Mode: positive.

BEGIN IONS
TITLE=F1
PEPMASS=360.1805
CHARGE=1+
102.0489 7
105.0183 6 C3H5O4+
105.0335 11 C7H5O+
106.0366 8
118.9529 7
143.1079 6
163.0746 100 C10H11O2+
164.0782 27
195.0116 6
250.9089 9
267.8800 12
284.8371 6
285.8873 5
292.8528 6
306.8555 5
313.8865 5
314.8663 7
337.8660 7
END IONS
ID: Ion formula C20H26NO5+; adduct and structure open. Estimated probability 0.97. Eluted at 693 s.

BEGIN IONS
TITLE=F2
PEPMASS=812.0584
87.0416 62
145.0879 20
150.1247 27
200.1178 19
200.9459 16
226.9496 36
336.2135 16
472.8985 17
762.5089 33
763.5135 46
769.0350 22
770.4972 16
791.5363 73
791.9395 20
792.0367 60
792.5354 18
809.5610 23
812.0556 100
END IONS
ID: No annotation. Eluted at 539 s.

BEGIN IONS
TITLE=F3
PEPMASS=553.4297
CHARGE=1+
85.1019 10 C6H13+
89.0592 45 C4H9O2+
99.1173 5 C7H15+
113.1319 8 C8H17+
117.0901 5 C6H13O2+
133.0851 81 C6H13O3+
177.1113 44 C8H17O4+
183.2115 18 C13H27+
221.1371 17 C10H21O5+
227.2343 10
271.2608 17
283.1730 6
315.2878 10 C19H39O3+
316.2897 5
371.2273 37 C16H35O9+
372.2292 10
551.3533 7
553.4310 100 C29H61O9+ precursor
END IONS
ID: Likely formula C29H60O9 ([M+H]+, ion C29H61O9+). Estimated probability 0.97. Eluted at 404 s.
Chance of each structure for C29H60O9 [M+H]+: CCCCCCCCCCCCCOCCOCCOCCOCCOCCOCCOCCOCCO, p=0.36 | CC(C)CCCCCCCCCCOCCOCCOCCOCCOCCOCCOCCOCCO, p=0.05 | not listed, p=0.59

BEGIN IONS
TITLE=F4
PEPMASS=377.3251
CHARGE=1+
85.1013 8 C6H13+
89.0585 48
99.1169 8 C7H15+
107.0692 7 C4H11O3+
113.1325 9 C8H17+
127.1480 3
133.0863 50
141.1631 2
151.0977 6
177.1122 22
183.2110 8 C13H27+
195.0810 3
195.1221 88 C8H19O5+
196.1234 11
271.2628 5 C17H35O2+
315.2875 2
333.2992 3
377.3239 100 C21H45O5+ precursor
END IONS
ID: Likely formula C21H44O5 ([M+H]+, ion C21H45O5+). Estimated probability 0.97. Eluted at 408 s.
Chance of each structure for C21H44O5 [M+H]+: 2-[2-[2-(2-tridecoxyethoxy)ethoxy]ethoxy]ethanol, CCCCCCCCCCCCCOCCOCCOCCOCCO, p=0.43 | 2-[2-[2-[2-(11-methyldodecoxy)ethoxy]ethoxy]ethoxy]ethanol, CC(C)CCCCCCCCCCOCCOCCOCCOCCO, p=0.05 | not listed, p=0.52

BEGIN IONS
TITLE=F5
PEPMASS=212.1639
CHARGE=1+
97.1001 5 C7H13+
130.0861 100 C6H12NO2+ (loss of C6H10)
131.0841 9
154.0490 5
164.9025 5
212.1648 46 C12H22NO2+ precursor
END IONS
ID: Likely formula C12H21NO2 ([M+H]+, ion C12H22NO2+). Estimated probability 0.90. Eluted at 517 s.

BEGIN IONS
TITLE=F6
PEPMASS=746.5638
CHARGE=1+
85.1018 5 C6H13+
87.0415 3
89.0590 24 C4H9O2+
90.0621 3
99.1168 3 C7H15+
113.1320 5 C8H17+
117.0918 3 C6H13O2+
131.0724 4
133.0860 28 C6H13O3+
177.1090 13
183.2110 5 C13H27+
184.2191 2
227.2361 3 C15H31O+
271.2643 3 C17H35O2+
729.5378 14 C37H77O13+ (loss of NH3)
730.5372 6
731.5444 3
746.5655 100 C37H80NO13+ precursor
END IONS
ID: Likely formula C37H76O13 ([M+NH4]+, ion C37H80NO13+). Estimated probability 0.94. Eluted at 395 s.
Chance of each structure for C37H76O13 [M+NH4]+: CCCCCCCCCCCCCOCCOCCOCCOCCOCCOCCOCCOCCOCCOCCOCCOCCO, p=0.34 | CC(C)CCCCCCCCCCOCCOCCOCCOCCOCCOCCOCCOCCOCCOCCOCCOCCO, p=0.06 | not listed, p=0.60

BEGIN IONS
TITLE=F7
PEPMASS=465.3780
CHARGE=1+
85.1019 17 C6H13+
89.0592 94
99.1168 12 C7H15+
113.1344 15
127.1474 8 C9H19+
133.0862 90
134.0879 6
177.1110 43
183.2131 21
195.1230 8 C8H19O5+
221.1380 6
227.2375 10 C15H31O+
239.1492 14 C10H23O6+
271.2631 11 C17H35O2+
283.1737 100 C12H27O7+
284.1779 14
315.2885 7 C19H39O3+
465.3794 100 C25H53O7+ precursor
END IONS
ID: Likely formula C25H52O7 ([M+H]+, ion C25H53O7+). Estimated probability 0.98. Eluted at 400 s.
Chance of each structure for C25H52O7 [M+H]+: CCCCCCCCCCCCCOCCOCCOCCOCCOCCOCCO, p=0.34 | CC(C)CCCCCCCCCCOCCOCCOCCOCCOCCOCCO, p=0.13 | not listed, p=0.53

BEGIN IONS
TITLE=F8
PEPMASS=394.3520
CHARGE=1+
85.1013 5 C6H13+
89.0587 13
99.1163 3
107.0683 4
113.1335 2
127.1469 3
133.0875 19
177.1109 8
195.1216 47 C8H19O5+
196.1217 5
227.2410 3
271.2556 2
272.2649 2
304.2979 2
377.3247 100 C21H45O5+ (loss of NH3)
378.3381 10
392.3403 2
394.3498 4 C21H48NO5+ precursor
END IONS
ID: Likely formula C21H44O5 ([M+NH4]+, ion C21H48NO5+). Estimated probability 0.91. Eluted at 408 s.
Chance of each structure for C21H44O5 [M+NH4]+: 2-[2-[2-(2-tridecoxyethoxy)ethoxy]ethoxy]ethanol, CCCCCCCCCCCCCOCCOCCOCCOCCO, p=0.25 | 2-[2-[2-[2-(11-methyldodecoxy)ethoxy]ethoxy]ethoxy]ethanol, CC(C)CCCCCCCCCCOCCOCCOCCOCCO, p=0.03 | not listed, p=0.72

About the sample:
Sample origin: Homo sapiens
Mass spectrometer: maXis
Preparation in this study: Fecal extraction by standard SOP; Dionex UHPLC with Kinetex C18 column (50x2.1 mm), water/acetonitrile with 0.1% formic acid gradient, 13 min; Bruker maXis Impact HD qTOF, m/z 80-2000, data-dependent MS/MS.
Material: feces
Title: Danone fermentation study
